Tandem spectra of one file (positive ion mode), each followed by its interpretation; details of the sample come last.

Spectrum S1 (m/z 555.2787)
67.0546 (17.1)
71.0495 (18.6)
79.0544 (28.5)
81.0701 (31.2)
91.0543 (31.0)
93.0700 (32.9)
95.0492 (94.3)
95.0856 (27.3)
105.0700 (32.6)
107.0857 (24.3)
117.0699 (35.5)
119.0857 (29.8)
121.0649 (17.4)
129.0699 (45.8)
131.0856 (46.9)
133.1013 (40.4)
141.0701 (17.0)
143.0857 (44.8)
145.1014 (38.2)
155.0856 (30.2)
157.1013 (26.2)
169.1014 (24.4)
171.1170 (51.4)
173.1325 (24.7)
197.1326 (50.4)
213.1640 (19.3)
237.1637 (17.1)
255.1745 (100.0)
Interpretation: Best ion formula, uncertain: C28H43O11+. Retention time: 5.6 min.
Peak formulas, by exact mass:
- m/z 67.0546 C5H7+
- m/z 71.0495 C4H7O+
- m/z 79.0544 C6H7+
- m/z 81.0701 C6H9+
- m/z 91.0543 C7H7+
- m/z 93.0700 C7H9+
- m/z 95.0492 C6H7O+
- m/z 95.0856 C7H11+
- m/z 105.0700 C8H9+
- m/z 107.0857 C8H11+
- m/z 117.0699 C9H9+
- m/z 119.0857 C9H11+
- m/z 121.0649 C8H9O+
- m/z 129.0699 C10H9+
- m/z 131.0856 C10H11+
- m/z 141.0701 C11H9+
- m/z 143.0857 C11H11+
- m/z 145.1014 C11H13+
- m/z 155.0856 C12H11+
- m/z 157.1013 C12H13+
- m/z 169.1014 C13H13+
- m/z 171.1170 C13H15+
- m/z 173.1325 C13H17+
- m/z 197.1326 C15H17+
- m/z 213.1640 C16H21+
- m/z 237.1637 C18H21+
- m/z 255.1745 C18H23O+

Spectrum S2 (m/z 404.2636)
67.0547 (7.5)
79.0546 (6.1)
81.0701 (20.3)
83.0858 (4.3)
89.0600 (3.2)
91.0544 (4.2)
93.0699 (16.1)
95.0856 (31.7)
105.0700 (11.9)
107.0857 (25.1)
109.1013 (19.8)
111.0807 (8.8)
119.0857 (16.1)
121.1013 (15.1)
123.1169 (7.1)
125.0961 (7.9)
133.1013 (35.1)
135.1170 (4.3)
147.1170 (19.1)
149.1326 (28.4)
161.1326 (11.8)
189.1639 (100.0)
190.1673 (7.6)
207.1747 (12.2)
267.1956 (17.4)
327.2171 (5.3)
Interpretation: Ion C20H38NO7+, likely [M+NH4]+ of C20H34O7; structure open. Retention time: 5.6 min.
Peak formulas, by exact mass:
- m/z 67.0547 C5H7+
- m/z 79.0546 C6H7+
- m/z 81.0701 C6H9+
- m/z 83.0858 C6H11+
- m/z 91.0544 C7H7+
- m/z 93.0699 C7H9+
- m/z 95.0856 C7H11+
- m/z 105.0700 C8H9+
- m/z 107.0857 C8H11+
- m/z 109.1013 C8H13+
- m/z 111.0807 C7H11O+
- m/z 119.0857 C9H11+
- m/z 121.1013 C9H13+
- m/z 123.1169 C9H15+
- m/z 125.0961 C8H13O+
- m/z 135.1170 C10H15+
- m/z 147.1170 C11H15+
- m/z 149.1326 C11H17+
- m/z 161.1326 C12H17+
- m/z 189.1639 C14H21+
- m/z 207.1747 C14H23O+
- m/z 267.1956 C16H27O3+
- m/z 327.2171 C18H31O5+ (C2H7NO2 lost)

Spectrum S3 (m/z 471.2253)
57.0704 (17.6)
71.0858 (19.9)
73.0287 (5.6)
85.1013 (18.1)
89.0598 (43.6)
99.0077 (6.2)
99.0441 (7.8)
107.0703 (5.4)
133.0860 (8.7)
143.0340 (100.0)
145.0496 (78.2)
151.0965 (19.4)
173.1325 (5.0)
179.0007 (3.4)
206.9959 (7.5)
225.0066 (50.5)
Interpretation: Ion formula C20H39O10S+; adduct and structure open. Retention time: 5.6 min.
Peak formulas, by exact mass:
- m/z 57.0704 C4H9+
- m/z 71.0858 C5H11+
- m/z 73.0287 C3H5O2+
- m/z 85.1013 C6H13+
- m/z 89.0598 C4H9O2+
- m/z 99.0077 C4H3O3+
- m/z 99.0441 C5H7O2+
- m/z 107.0703 C4H11O3+
- m/z 143.0340 C6H7O4+
- m/z 145.0496 C6H9O4+
- m/z 151.0965 C6H15O4+
- m/z 173.1325 C13H17+
- m/z 206.9959 C6H7O6S+
- m/z 225.0066 C6H9O7S+

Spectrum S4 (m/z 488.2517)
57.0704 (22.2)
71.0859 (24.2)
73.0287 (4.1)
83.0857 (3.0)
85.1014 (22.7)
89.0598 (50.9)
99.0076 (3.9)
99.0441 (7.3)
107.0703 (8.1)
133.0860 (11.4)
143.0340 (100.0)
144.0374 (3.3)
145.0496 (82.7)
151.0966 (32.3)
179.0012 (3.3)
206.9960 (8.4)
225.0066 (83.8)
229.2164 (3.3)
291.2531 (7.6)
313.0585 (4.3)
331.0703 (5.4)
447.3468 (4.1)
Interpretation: Ion C20H42NO10S+, likely [M+NH4]+ of C20H38O10S; structure open. Retention time: 5.6 min.
Possible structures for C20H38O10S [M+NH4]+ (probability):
- CCCCCCCCCCOCCOCCOCCOC(=O)CC(C(=O)O)S(=O)(=O)O (in silico): 0.08
- CCCCCCCCCCOCCOCCOCCOC(=O)C(CC(=O)O)S(=O)(=O)O (in silico): 0.06
- other: 0.86
Peak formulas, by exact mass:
- m/z 57.0704 C4H9+
- m/z 71.0859 C5H11+
- m/z 73.0287 C3H5O2+
- m/z 85.1014 C6H13+
- m/z 89.0598 C4H9O2+
- m/z 99.0441 C5H7O2+
- m/z 107.0703 C4H11O3+
- m/z 143.0340 C6H7O4+
- m/z 145.0496 C6H9O4+
- m/z 151.0966 C6H15O4+
- m/z 206.9960 C6H7O6S+
- m/z 225.0066 C6H9O7S+
- m/z 291.2531 C16H35O4+
- m/z 331.0703 C10H19O10S+

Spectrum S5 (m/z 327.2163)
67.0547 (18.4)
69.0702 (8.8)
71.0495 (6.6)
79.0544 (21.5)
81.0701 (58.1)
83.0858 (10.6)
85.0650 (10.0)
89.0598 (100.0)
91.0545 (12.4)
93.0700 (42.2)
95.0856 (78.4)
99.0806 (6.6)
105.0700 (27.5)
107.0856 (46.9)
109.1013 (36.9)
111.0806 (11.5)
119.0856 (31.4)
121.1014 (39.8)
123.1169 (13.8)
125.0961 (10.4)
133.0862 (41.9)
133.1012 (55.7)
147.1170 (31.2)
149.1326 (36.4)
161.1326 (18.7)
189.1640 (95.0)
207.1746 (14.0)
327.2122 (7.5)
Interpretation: Ion C18H31O5+, likely [M+H]+ of C18H30O5; structure open. Retention time: 5.6 min.
Peak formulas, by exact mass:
- m/z 67.0547 C5H7+
- m/z 69.0702 C5H9+
- m/z 71.0495 C4H7O+
- m/z 79.0544 C6H7+
- m/z 81.0701 C6H9+
- m/z 83.0858 C6H11+
- m/z 85.0650 C5H9O+
- m/z 91.0545 C7H7+
- m/z 93.0700 C7H9+
- m/z 95.0856 C7H11+
- m/z 99.0806 C6H11O+
- m/z 105.0700 C8H9+
- m/z 107.0856 C8H11+
- m/z 109.1013 C8H13+
- m/z 111.0806 C7H11O+
- m/z 119.0856 C9H11+
- m/z 121.1014 C9H13+
- m/z 123.1169 C9H15+
- m/z 125.0961 C8H13O+
- m/z 147.1170 C11H15+
- m/z 149.1326 C11H17+
- m/z 161.1326 C12H17+
- m/z 189.1640 C14H21+
- m/z 207.1746 C14H23O+

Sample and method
Organism: Homo sapiens
Instrument: Q Exactive
Swab type: S1
Extract: 50% ethanol
Material: feces
Method: C18 RP-UHPLC Q Exactive positive
Study: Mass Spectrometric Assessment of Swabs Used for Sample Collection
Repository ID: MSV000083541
